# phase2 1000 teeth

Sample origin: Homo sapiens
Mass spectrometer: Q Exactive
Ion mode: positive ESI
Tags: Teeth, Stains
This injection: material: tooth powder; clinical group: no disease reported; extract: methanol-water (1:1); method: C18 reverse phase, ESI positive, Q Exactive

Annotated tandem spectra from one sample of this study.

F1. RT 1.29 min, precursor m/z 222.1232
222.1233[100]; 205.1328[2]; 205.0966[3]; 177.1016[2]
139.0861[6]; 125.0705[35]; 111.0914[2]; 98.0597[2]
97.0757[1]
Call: Ion formula C11H16N3O2+; adduct and structure open. Estimated probability 0.99.
Assigned peaks: 222.1233 C11H16N3O2+ precursor | 205.0966 C11H13N2O2+ | 177.1016 C10H13N2O+ | 139.0861 C7H11N2O+ | 125.0705 C6H9N2O+ | 111.0914 C6H11N2+ | 98.0597 C5H8NO+

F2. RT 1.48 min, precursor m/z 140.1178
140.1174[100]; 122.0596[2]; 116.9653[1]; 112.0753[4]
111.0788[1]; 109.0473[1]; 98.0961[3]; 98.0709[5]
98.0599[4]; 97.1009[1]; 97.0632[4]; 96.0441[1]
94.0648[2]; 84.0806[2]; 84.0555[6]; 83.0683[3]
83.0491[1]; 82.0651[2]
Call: Ion C7H14N3+, likely [M+H]+ of C7H13N3; structure open. Estimated probability 0.96.
Assigned peaks: 140.1174 C7H14N3+ precursor | 98.0961 C6H12N+ | 98.0709 C4H8N3+ | 94.0648 C6H8N+ | 84.0806 C5H10N+ | 84.0555 C3H6N3+ | 82.0651 C5H8N+

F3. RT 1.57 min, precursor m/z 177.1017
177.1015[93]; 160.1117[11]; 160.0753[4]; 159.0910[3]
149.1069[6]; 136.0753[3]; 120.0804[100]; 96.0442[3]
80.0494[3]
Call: Ion formula C10H13N2O+; adduct and structure open. Estimated probability 1.00.
Assigned peaks: 177.1015 C10H13N2O+ precursor | 160.0753 C10H10NO+ | 149.1069 C9H13N2+ | 120.0804 C8H10N+

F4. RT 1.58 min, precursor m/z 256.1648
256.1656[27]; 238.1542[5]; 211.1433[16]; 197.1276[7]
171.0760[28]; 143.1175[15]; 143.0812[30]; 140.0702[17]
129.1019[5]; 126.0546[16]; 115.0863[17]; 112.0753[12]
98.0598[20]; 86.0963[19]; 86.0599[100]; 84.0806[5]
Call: Ion formula C12H22N3O3+; adduct and structure open. Class: Carboxylic acids and derivatives. Estimated probability 0.97.
Assigned peaks: 256.1656 C12H22N3O3+ precursor | 238.1542 C12H20N3O2+ | 211.1433 C11H19N2O2+ | 197.1276 C10H17N2O2+ | 171.0760 C7H11N2O3+ | 143.1175 C7H15N2O+ | 143.0812 C6H11N2O2+ | 140.0702 C7H10NO2+ | 129.1019 C6H13N2O+ | 126.0546 C6H8NO2+ | 115.0863 C5H11N2O+ | 112.0753 C6H10NO+ | 98.0598 C5H8NO+ | 86.0963 C5H12N+ | 86.0599 C4H8NO+ | 84.0806 C5H10N+

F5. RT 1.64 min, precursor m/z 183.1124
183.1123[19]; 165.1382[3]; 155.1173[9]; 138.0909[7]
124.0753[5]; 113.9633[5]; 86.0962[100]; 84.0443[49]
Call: Tentative composition C9H15N2O2+. Estimated probability 0.59.
Assigned peaks: 183.1123 C9H15N2O2+ precursor | 155.1173 C8H15N2O+ | 138.0909 C8H12NO+ | 124.0753 C7H10NO+ | 86.0962 C5H12N+ | 84.0443 C4H6NO+

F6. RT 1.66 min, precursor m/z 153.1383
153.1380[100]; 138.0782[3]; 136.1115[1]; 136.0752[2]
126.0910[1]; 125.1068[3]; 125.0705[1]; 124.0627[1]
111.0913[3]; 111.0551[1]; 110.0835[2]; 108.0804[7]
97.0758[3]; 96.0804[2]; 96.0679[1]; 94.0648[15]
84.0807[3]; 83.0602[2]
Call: Ion formula C9H17N2+; adduct and structure open. Estimated probability 1.00.
Assigned peaks: 153.1380 C9H17N2+ precursor | 136.1115 C9H14N+ | 125.1068 C7H13N2+ | 111.0913 C6H11N2+ | 108.0804 C7H10N+ | 97.0758 C5H9N2+ | 96.0804 C6H10N+ | 94.0648 C6H8N+ | 84.0807 C5H10N+ | 83.0602 C4H7N2+

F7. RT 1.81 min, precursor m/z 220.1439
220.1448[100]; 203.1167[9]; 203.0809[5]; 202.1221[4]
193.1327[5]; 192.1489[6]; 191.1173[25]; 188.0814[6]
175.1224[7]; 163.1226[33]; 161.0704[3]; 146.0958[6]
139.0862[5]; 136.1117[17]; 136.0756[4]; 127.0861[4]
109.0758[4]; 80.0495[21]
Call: Tentative composition C12H18N3O+. Estimated probability 0.72.
Assigned peaks: 220.1448 C12H18N3O+ precursor | 203.1167 C12H15N2O+ | 193.1327 C11H17N2O+ | 192.1489 C11H18N3+ | 191.1173 C11H15N2O+ | 175.1224 C11H15N2+ | 163.1226 C10H15N2+ | 161.0704 C9H9N2O+ | 146.0958 C10H12N+ | 139.0862 C7H11N2O+ | 136.1117 C9H14N+ | 136.0756 C8H10NO+ | 127.0861 C6H11N2O+ | 109.0758 C6H9N2+ | 80.0495 C5H6N+

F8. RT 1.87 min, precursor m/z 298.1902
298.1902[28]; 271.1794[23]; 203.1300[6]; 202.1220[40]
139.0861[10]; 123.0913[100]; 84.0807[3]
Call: Tentative composition C18H24N3O+. Estimated probability 0.85.
Assigned peaks: 298.1902 C18H24N3O+ precursor | 271.1794 C17H23N2O+ | 202.1220 C13H16NO+ | 139.0861 C7H11N2O+ | 123.0913 C7H11N2+

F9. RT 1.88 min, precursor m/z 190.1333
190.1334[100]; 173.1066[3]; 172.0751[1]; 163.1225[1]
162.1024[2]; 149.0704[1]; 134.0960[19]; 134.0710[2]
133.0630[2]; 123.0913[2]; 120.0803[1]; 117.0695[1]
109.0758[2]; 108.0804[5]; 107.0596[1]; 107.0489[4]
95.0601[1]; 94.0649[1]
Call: Ion formula C11H16N3+; adduct and structure open. Estimated probability 0.94.
Assigned peaks: 190.1334 C11H16N3+ precursor | 173.1066 C11H13N2+ | 163.1225 C10H15N2+ | 162.1024 C9H12N3+ | 134.0960 C9H12N+ | 134.0710 C7H8N3+ | 123.0913 C7H11N2+ | 120.0803 C8H10N+ | 117.0695 C9H9+ | 109.0758 C6H9N2+ | 108.0804 C7H10N+ | 107.0596 C6H7N2+ | 95.0601 C5H7N2+ | 94.0649 C6H8N+

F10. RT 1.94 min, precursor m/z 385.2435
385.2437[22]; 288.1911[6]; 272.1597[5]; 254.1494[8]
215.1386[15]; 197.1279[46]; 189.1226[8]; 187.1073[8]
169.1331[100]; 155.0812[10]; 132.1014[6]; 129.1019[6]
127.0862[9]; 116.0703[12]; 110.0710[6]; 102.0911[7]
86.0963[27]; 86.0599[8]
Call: Ion C18H33N4O5+, likely [M+H]+ of C18H32N4O5; structure open. Class: Polypeptides. Estimated probability 0.95.
Candidates for C18H32N4O5 [M+H]+, with the chance of each: 6% CCC(C)C(NC(=O)CNC(=O)C(NC(=O)C1CCCN1)C(C)C)C(=O)O (in silico) | 4% CC(C)CC(NC(=O)CNC(=O)C(NC(=O)C1CCCN1)C(C)C)C(=O)O (in silico) | 90% other
Assigned peaks: 385.2437 C18H33N4O5+ precursor | 288.1911 C13H26N3O4+ | 272.1597 C12H22N3O4+ | 254.1494 C12H20N3O3+ | 215.1386 C10H19N2O3+ | 197.1279 C10H17N2O2+ | 189.1226 C8H17N2O3+ | 187.1073 C8H15N2O3+ | 169.1331 C9H17N2O+ | 155.0812 C7H11N2O2+ | 132.1014 C6H14NO2+ | 129.1019 C6H13N2O+ | 127.0862 C6H11N2O+ | 116.0703 C5H10NO2+ | 110.0710 C5H8N3+ | 102.0911 C5H12NO+ | 86.0963 C5H12N+ | 86.0599 C4H8NO+

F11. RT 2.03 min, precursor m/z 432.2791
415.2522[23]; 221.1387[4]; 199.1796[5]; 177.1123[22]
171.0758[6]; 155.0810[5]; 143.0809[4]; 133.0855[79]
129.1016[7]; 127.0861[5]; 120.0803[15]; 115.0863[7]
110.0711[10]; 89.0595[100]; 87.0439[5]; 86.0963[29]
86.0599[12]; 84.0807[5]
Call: Ion formula C18H42NO10+; adduct and structure open. Class: Organooxygen compounds. Estimated probability 1.00.
Assigned peaks: 415.2522 C18H39O10+ | 221.1387 C10H21O5+ | 177.1123 C8H17O4+ | 133.0855 C6H13O3+ | 89.0595 C4H9O2+ | 87.0439 C4H7O2+

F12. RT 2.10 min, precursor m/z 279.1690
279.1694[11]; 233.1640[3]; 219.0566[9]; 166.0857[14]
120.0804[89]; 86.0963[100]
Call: [M+H]+ of C15H22N2O3. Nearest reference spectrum H-Leu-Phe-OH, CC(C)CC(N)C(=O)NC(Cc1ccccc1)C(=O)O; the fit is partial, so an isomer is as likely. Belongs to Organic acids and derivatives / Carboxylic acids and derivatives.
Assigned peaks: 279.1694 C15H23N2O3+ precursor | 166.0857 C9H12NO2+ | 120.0804 C8H10N+ | 86.0963 C5H12N+

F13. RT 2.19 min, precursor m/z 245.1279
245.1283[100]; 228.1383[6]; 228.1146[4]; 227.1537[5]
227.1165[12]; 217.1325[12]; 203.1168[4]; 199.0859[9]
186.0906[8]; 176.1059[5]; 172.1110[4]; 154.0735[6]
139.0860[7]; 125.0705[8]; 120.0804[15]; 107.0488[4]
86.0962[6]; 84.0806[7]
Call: Ion formula C14H17N2O2+; adduct and structure open. Estimated probability 1.00.
Assigned peaks: 245.1283 C14H17N2O2+ precursor | 227.1165 C14H15N2O+ | 217.1325 C13H17N2O+ | 203.1168 C12H15N2O+ | 199.0859 C12H11N2O+ | 186.0906 C12H12NO+ | 176.1059 C11H14NO+ | 172.1110 C12H14N+ | 154.0735 C7H10N2O2+• | 139.0860 C7H11N2O+ | 125.0705 C6H9N2O+ | 120.0804 C8H10N+ | 107.0488 C7H7O+ | 86.0962 C5H12N+ | 84.0806 C5H10N+

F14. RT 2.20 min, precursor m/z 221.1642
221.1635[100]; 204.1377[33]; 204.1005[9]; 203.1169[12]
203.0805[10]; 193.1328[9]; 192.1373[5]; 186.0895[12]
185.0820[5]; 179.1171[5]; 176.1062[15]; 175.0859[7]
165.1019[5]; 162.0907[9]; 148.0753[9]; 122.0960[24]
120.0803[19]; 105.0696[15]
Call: Ion C13H21N2O+, likely [M+H]+ of C13H20N2O; structure open. Estimated probability 0.83.
Assigned peaks: 221.1635 C13H21N2O+ precursor | 204.1377 C13H18NO+ | 193.1328 C11H17N2O+ | 192.1373 C12H18NO+ | 179.1171 C10H15N2O+ | 176.1062 C11H14NO+ | 165.1019 C9H13N2O+ | 162.0907 C10H12NO+ | 148.0753 C9H10NO+ | 122.0960 C8H12N+ | 120.0803 C8H10N+ | 105.0696 C8H9+

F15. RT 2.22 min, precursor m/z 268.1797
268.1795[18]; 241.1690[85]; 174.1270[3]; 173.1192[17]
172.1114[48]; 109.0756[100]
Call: Ion formula C17H22N3+; adduct and structure open. Estimated probability 0.99.
Assigned peaks: 268.1795 C17H22N3+ precursor | 241.1690 C16H21N2+ | 173.1192 C12H15N+• | 172.1114 C12H14N+ | 109.0756 C6H9N2+

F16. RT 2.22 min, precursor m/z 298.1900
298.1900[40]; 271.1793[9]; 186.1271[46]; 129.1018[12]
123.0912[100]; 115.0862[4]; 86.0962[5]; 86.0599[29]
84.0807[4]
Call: Tentative composition C18H24N3O+. This ion alone may not settle the call. Estimated probability 0.58.
Assigned peaks: 298.1900 C18H24N3O+ precursor | 271.1793 C17H23N2O+ | 186.1271 C13H16N+ | 129.1018 C6H13N2O+ | 123.0912 C7H11N2+ | 86.0962 C5H12N+ | 86.0599 C4H8NO+

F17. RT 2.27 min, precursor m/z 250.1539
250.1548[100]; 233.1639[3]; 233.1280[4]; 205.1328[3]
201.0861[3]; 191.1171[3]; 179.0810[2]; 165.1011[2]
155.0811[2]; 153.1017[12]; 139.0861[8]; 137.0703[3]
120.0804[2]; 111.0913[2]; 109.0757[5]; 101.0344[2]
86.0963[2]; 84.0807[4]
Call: Ion formula C13H20N3O2+; adduct and structure open. Estimated probability 0.93.
Assigned peaks: 250.1548 C13H20N3O2+ precursor | 233.1280 C13H17N2O2+ | 205.1328 C12H17N2O+ | 191.1171 C11H15N2O+ | 179.0810 C9H11N2O2+ | 165.1011 C9H13N2O+ | 155.0811 C7H11N2O2+ | 153.1017 C8H13N2O+ | 139.0861 C7H11N2O+ | 137.0703 C7H9N2O+ | 120.0804 C8H10N+ | 111.0913 C6H11N2+ | 109.0757 C6H9N2+ | 101.0344 C3H5N2O2+ | 86.0963 C5H12N+ | 84.0807 C5H10N+

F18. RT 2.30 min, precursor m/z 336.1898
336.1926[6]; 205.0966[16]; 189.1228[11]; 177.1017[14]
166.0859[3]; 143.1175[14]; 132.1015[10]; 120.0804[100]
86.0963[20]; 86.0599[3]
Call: Ion C17H26N3O4+, likely [M+H]+ of C17H25N3O4; structure open. Estimated probability 0.97.
Candidates for C17H25N3O4 [M+H]+, with the chance of each: 20% Gly-Phe-Leu, CC(C)CC(NC(=O)C(Cc1ccccc1)NC(=O)CN)C(=O)O | 6% Gly-Phe-Ile, CCC(C)C(NC(=O)C(Cc1ccccc1)NC(=O)CN)C(=O)O | 3% Phe-Gly-Leu, CC(C)CC(NC(=O)CNC(=O)C(N)Cc1ccccc1)C(=O)O | 71% other
Assigned peaks: 336.1926 C17H26N3O4+ precursor | 205.0966 C11H13N2O2+ | 189.1228 C8H17N2O3+ | 177.1017 C10H13N2O+ | 143.1175 C7H15N2O+ | 132.1015 C6H14NO2+ | 120.0804 C8H10N+ | 86.0963 C5H12N+

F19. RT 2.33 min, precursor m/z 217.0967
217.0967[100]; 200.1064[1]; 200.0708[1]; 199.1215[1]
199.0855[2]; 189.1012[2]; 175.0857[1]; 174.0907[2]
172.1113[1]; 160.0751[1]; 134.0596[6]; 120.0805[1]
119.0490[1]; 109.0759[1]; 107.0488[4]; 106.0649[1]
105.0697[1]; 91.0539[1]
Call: Ion formula C12H13N2O2+; adduct and structure open. Estimated probability 0.97.
Assigned peaks: 217.0967 C12H13N2O2+ precursor | 200.0708 C12H10NO2+ | 199.0855 C12H11N2O+ | 189.1012 C11H13N2O+ | 175.0857 C10H11N2O+ | 174.0907 C11H12NO+ | 160.0751 C10H10NO+ | 134.0596 C8H8NO+ | 120.0805 C8H10N+ | 119.0490 C8H7O+ | 109.0759 C6H9N2+ | 107.0488 C7H7O+ | 106.0649 C7H8N+ | 105.0697 C8H9+ | 91.0539 C7H7+

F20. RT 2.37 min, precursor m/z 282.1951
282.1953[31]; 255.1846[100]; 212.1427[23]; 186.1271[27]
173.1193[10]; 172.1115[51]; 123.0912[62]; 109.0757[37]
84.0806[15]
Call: Ion formula C18H24N3+; adduct and structure open. Estimated probability 0.96.
Assigned peaks: 282.1953 C18H24N3+ precursor | 255.1846 C17H23N2+ | 212.1427 C15H18N+ | 186.1271 C13H16N+ | 173.1193 C12H15N+• | 172.1115 C12H14N+ | 123.0912 C7H11N2+ | 109.0757 C6H9N2+ | 84.0806 C5H10N+
